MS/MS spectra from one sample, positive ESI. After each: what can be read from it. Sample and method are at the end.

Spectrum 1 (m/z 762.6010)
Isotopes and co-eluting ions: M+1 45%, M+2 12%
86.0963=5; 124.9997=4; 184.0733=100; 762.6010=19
Lipid PC 34:0 (C42H84NO8P, [M+H]+); chains and positions are not fixed. Estimated probability 0.94. Observed at 8.2 min. Energy setting: 35.
Peak formulas, by exact mass: m/z 86.0963 C5H12N+; m/z 124.9997 C2H6O4P+; m/z 184.0733 C5H15NO4P+; m/z 762.6010 C42H85NO8P+ (precursor)

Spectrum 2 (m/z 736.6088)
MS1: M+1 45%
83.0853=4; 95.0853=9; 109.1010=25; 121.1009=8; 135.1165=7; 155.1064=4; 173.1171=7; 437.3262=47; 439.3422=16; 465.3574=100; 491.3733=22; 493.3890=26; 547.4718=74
Likely formula C44H78O7 ([M+NH4]+, ion C44H82NO7+). Estimated probability 0.85. Observed at 8.3 min. Energy setting: 35.
Peak formulas, by exact mass: m/z 83.0853 C6H11+; m/z 95.0853 C7H11+; m/z 109.1010 C8H13+; m/z 121.1009 C9H13+; m/z 135.1165 C10H15+; m/z 155.1064 C9H15O2+; m/z 173.1171 C9H17O3+; m/z 437.3262 C26H45O5+; m/z 439.3422 C26H47O5+; m/z 465.3574 C28H49O5+; m/z 491.3733 C30H51O5+; m/z 493.3890 C30H53O5+; m/z 547.4718 C35H63O4+

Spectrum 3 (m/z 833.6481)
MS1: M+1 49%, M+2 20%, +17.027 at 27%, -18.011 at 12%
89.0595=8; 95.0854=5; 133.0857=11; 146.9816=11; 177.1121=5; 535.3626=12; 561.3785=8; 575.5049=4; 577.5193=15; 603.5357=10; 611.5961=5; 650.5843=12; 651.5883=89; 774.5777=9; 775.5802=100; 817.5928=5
Likely formula C47H91N2O6P ([M+Na]+, ion C47H91N2NaO6P+). Class: Sphingolipids. Estimated probability 0.97. Observed at 8.3 min. Energy setting: 35.
Peak formulas, by exact mass: m/z 95.0854 C7H11+; m/z 146.9816 C2H5NaO4P+; m/z 535.3626 C28H53N2NaO4P+; m/z 561.3785 C30H55N2NaO4P+; m/z 774.5777 C44H82NNaO6P+ (loss of C3H9N); m/z 775.5802 C44H83NNaO6P+•

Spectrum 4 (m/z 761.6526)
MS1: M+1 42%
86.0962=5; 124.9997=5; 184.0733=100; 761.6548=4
Likely formula C43H89N2O6P ([M+H]+, ion C43H90N2O6P+). Estimated probability 0.95. Observed at 8.6 min. Energy setting: 35.
Peak formulas, by exact mass: m/z 86.0962 C5H12N+; m/z 124.9997 C2H6O4P+; m/z 184.0733 C5H15NO4P+; m/z 761.6548 C43H90N2O6P+ (precursor)

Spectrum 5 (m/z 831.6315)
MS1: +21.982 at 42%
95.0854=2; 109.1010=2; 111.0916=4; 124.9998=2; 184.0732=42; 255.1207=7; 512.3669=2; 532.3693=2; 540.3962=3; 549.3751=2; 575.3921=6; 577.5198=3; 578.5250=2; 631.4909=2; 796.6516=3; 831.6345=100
Unknown. Observed at 8.7 min. Energy setting: 35.

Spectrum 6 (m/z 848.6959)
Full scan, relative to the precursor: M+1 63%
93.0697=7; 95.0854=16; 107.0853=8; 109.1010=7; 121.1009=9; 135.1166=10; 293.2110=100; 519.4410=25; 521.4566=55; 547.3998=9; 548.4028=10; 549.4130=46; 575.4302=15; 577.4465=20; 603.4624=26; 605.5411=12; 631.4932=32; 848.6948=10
Best formula C51H90O8 as [M+NH4]+; not identified further. Observed at 9.0 min. Energy setting: 35.
Peak formulas, by exact mass: m/z 93.0697 C7H9+; m/z 95.0854 C7H11+; m/z 107.0853 C8H11+; m/z 109.1010 C8H13+; m/z 121.1009 C9H13+; m/z 135.1166 C10H15+; m/z 293.2110 C18H29O3+; m/z 519.4410 C33H59O4+; m/z 521.4566 C33H61O4+; m/z 547.3998 C33H55O6+; m/z 549.4130 C33H57O6+; m/z 575.4302 C35H59O6+; m/z 577.4465 C35H61O6+; m/z 603.4624 C37H63O6+; m/z 631.4932 C39H67O6+; m/z 848.6948 C51H94NO8+ (precursor)

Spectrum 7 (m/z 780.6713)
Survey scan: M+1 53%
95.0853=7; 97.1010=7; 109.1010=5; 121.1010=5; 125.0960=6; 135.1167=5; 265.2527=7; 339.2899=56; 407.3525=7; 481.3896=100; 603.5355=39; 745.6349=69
Likely formula C47H86O7 ([M+NH4]+, ion C47H90NO7+). Estimated probability 0.98. Observed at 9.2 min. Energy setting: 35.
Peak formulas, by exact mass: m/z 95.0853 C7H11+; m/z 97.1010 C7H13+; m/z 109.1010 C8H13+; m/z 121.1010 C9H13+; m/z 125.0960 C8H13O+; m/z 135.1167 C10H15+; m/z 265.2527 C18H33O+; m/z 339.2899 C21H39O3+; m/z 407.3525 C26H47O3+; m/z 481.3896 C29H53O5+; m/z 603.5355 C39H71O4+; m/z 745.6349 C47H85O6+ (loss of H2O + NH3)

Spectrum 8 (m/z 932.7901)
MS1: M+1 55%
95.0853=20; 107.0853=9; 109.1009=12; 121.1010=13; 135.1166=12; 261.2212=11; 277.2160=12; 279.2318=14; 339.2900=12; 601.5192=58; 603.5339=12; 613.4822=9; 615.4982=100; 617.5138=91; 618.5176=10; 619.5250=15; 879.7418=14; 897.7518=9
Ion formula probably C57H106NO8+. Observed at 9.3 min. Energy setting: 35.
Peak formulas, by exact mass: m/z 95.0853 C7H11+; m/z 107.0853 C8H11+; m/z 109.1009 C8H13+; m/z 121.1010 C9H13+; m/z 135.1166 C10H15+; m/z 261.2212 C18H29O+; m/z 277.2160 C18H29O2+; m/z 279.2318 C18H31O2+; m/z 339.2900 C21H39O3+; m/z 601.5192 C39H69O4+; m/z 603.5339 C39H71O4+; m/z 615.4982 C39H67O5+; m/z 617.5138 C39H69O5+; m/z 879.7418 C57H99O6+ (loss of 2 H2O + NH3); m/z 897.7518 C57H101O7+ (loss of H2O + NH3)

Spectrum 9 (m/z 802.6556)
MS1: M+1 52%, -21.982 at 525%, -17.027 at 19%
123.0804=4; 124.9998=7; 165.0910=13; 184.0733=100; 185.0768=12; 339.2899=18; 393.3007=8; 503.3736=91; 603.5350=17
No confident match or formula. Observed at 9.3 min. Energy setting: 35.

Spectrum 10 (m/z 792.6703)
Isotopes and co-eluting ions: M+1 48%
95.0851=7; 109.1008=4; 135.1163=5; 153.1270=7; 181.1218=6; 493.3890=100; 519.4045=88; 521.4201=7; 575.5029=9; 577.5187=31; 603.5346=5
Ion formula probably C48H90NO7+. Observed at 9.3 min. Energy setting: 35.
Peak formulas, by exact mass: m/z 95.0851 C7H11+; m/z 109.1008 C8H13+; m/z 135.1163 C10H15+; m/z 153.1270 C10H17O+; m/z 181.1218 C11H17O2+; m/z 493.3890 C30H53O5+; m/z 519.4045 C32H55O5+; m/z 521.4201 C32H57O5+; m/z 575.5029 C37H67O4+; m/z 577.5187 C37H69O4+; m/z 603.5346 C39H71O4+

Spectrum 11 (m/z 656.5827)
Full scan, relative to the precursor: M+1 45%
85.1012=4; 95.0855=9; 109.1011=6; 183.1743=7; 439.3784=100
Level 3: TG 36:0 | C39H74O6 | [M+NH4]+. Observed at 9.8 min. Energy setting: 35.
Peak formulas, by exact mass: m/z 85.1012 C6H13+; m/z 95.0855 C7H11+; m/z 109.1011 C8H13+; m/z 183.1743 C12H23O+; m/z 439.3784 C27H51O4+

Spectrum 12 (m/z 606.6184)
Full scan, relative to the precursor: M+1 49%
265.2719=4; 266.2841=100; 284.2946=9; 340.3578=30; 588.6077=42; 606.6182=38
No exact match. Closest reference: Cer 40:1;O2 ([M+H]+ 622.6133), shifted by -15.9949 (-O). Formula C40H79NO2, [M+H]+. Suggests one oxygen fewer (a deoxy form). The link is tentative. Observed at 9.9 min. Energy setting: 35.
Peak formulas, by exact mass: m/z 266.2841 C18H36N+; m/z 284.2946 C18H38NO+; m/z 340.3578 C22H46NO+; m/z 588.6077 C40H78NO+ (loss of H2O); m/z 606.6182 C40H80NO2+ (precursor)

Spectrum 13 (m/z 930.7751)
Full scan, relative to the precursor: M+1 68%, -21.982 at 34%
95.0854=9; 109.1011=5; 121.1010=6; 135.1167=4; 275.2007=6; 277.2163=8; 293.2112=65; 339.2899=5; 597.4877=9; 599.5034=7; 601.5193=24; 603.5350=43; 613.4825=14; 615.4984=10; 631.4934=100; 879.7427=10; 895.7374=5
C57H100O8, [M+NH4]+: TG 54:5;O2 or an isomer (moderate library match). Observed at 10.1 min. Energy setting: 35.
Peak formulas, by exact mass: m/z 293.2112 C18H29O3+; m/z 339.2899 C21H39O3+; m/z 601.5193 C39H69O4+; m/z 603.5350 C39H71O4+; m/z 613.4825 C39H65O5+; m/z 631.4934 C39H67O6+

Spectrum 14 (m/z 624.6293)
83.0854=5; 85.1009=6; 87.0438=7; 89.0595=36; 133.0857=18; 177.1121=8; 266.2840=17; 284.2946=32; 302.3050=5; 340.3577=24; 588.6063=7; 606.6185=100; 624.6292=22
Likely formula C40H81NO3 ([M+H]+, ion C40H82NO3+). Estimated probability 0.99. Observed at 10.1 min. Energy setting: 35.
Peak formulas, by exact mass: m/z 83.0854 C6H11+; m/z 85.1009 C6H13+; m/z 87.0438 C4H7O2+; m/z 266.2840 C18H36N+; m/z 284.2946 C18H38NO+; m/z 302.3050 C18H40NO2+; m/z 340.3577 C22H46NO+; m/z 588.6063 C40H78NO+ (loss of 2 H2O); m/z 606.6185 C40H80NO2+ (loss of H2O); m/z 624.6292 C40H82NO3+ (precursor)

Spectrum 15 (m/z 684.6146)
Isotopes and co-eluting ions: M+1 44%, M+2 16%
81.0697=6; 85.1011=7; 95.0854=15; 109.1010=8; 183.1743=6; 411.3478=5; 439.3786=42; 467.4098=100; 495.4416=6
Lipid: TG 38:0 (C41H78O6, [M+NH4]+). Observed at 10.4 min. Energy setting: 35.
Peak formulas, by exact mass: m/z 81.0697 C6H9+; m/z 85.1011 C6H13+; m/z 95.0854 C7H11+; m/z 109.1010 C8H13+; m/z 183.1743 C12H23O+; m/z 411.3478 C25H47O4+; m/z 439.3786 C27H51O4+; m/z 467.4098 C29H55O4+; m/z 495.4416 C31H59O4+

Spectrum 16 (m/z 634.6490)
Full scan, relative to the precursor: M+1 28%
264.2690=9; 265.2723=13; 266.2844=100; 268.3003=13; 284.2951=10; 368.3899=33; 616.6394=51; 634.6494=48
The ion is C42H84NO2+. Estimated probability 1.00. Observed at 10.4 min. Energy setting: 35.
Candidates for C42H83NO2 [M+H]+, with the chance of each: 0.30 N-[(E,2S,3R)-3-hydroxyoctadec-4-en-2-yl]tetracosanamide, CCCCCCCCCCCCCC=CC(O)C(C)NC(=O)CCCCCCCCCCCCCCCCCCCCCCC; 0.70 other
Peak formulas, by exact mass: m/z 264.2690 C18H34N+; m/z 266.2844 C18H36N+; m/z 268.3003 C18H38N+; m/z 284.2951 C18H38NO+; m/z 368.3899 C24H50NO+; m/z 616.6394 C42H82NO+ (loss of H2O); m/z 634.6494 C42H84NO2+ (precursor)

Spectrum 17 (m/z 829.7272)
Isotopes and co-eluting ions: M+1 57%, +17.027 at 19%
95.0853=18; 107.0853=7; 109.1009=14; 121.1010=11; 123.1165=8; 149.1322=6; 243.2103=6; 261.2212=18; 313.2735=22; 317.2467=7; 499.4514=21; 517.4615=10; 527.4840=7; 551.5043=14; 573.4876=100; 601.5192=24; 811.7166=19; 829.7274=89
Likely formula C53H96O6 ([M+H]+, ion C53H97O6+). Estimated probability 0.98. Observed at 10.5 min. Energy setting: 35.
Peak formulas, by exact mass: m/z 95.0853 C7H11+; m/z 107.0853 C8H11+; m/z 109.1009 C8H13+; m/z 121.1010 C9H13+; m/z 123.1165 C9H15+; m/z 149.1322 C11H17+; m/z 243.2103 C18H27+; m/z 261.2212 C18H29O+; m/z 313.2735 C19H37O3+; m/z 317.2467 C21H33O2+; m/z 499.4514 C34H59O2+; m/z 517.4615 C34H61O3+; m/z 527.4840 C36H63O2+; m/z 551.5043 C35H67O4+; m/z 573.4876 C37H65O4+; m/z 601.5192 C39H69O4+; m/z 811.7166 C53H95O5+ (loss of H2O); m/z 829.7274 C53H97O6+ (precursor)

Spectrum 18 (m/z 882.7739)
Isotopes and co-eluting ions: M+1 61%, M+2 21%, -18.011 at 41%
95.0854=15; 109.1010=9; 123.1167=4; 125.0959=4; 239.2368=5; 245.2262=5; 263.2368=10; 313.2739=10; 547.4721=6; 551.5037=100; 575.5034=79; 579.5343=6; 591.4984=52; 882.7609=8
Level 3: C53H100O8 | [M+NH4]+ | TG 50:1;O2 or isomer. Observed at 10.7 min. Energy setting: 35.
Peak formulas, by exact mass: m/z 109.1010 C8H13+; m/z 123.1167 C9H15+; m/z 125.0959 C8H13O+; m/z 245.2262 C18H29+; m/z 263.2368 C18H31O+; m/z 313.2739 C19H37O3+; m/z 551.5037 C35H67O4+

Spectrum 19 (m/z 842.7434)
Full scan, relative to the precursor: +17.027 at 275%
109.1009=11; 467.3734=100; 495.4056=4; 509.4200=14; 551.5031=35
Unknown. Observed at 10.9 min. Energy setting: 35.

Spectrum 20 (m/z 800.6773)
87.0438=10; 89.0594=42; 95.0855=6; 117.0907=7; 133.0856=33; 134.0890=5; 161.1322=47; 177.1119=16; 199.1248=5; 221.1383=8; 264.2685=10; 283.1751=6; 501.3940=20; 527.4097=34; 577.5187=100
Ion formula probably C50H90NO6+. Observed at 11.0 min. Energy setting: 35.
Peak formulas, by exact mass: m/z 87.0438 C4H7O2+; m/z 95.0855 C7H11+; m/z 117.0907 C6H13O2+; m/z 161.1322 C12H17+; m/z 264.2685 C18H34N+; m/z 501.3940 C32H53O4+; m/z 527.4097 C34H55O4+; m/z 577.5187 C37H69O4+

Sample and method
Organism or sample type: Homo sapiens
Mass spectrometer: Obitrap ID-X Tribrid
Sample metadata: material: tibial bone; time: 2-10 days (fresh, pre-placement); decomposition stage: Fresh; clinical group: deceased body donor; method: reversed-phase C18, positive ESI, lipidomics
Title: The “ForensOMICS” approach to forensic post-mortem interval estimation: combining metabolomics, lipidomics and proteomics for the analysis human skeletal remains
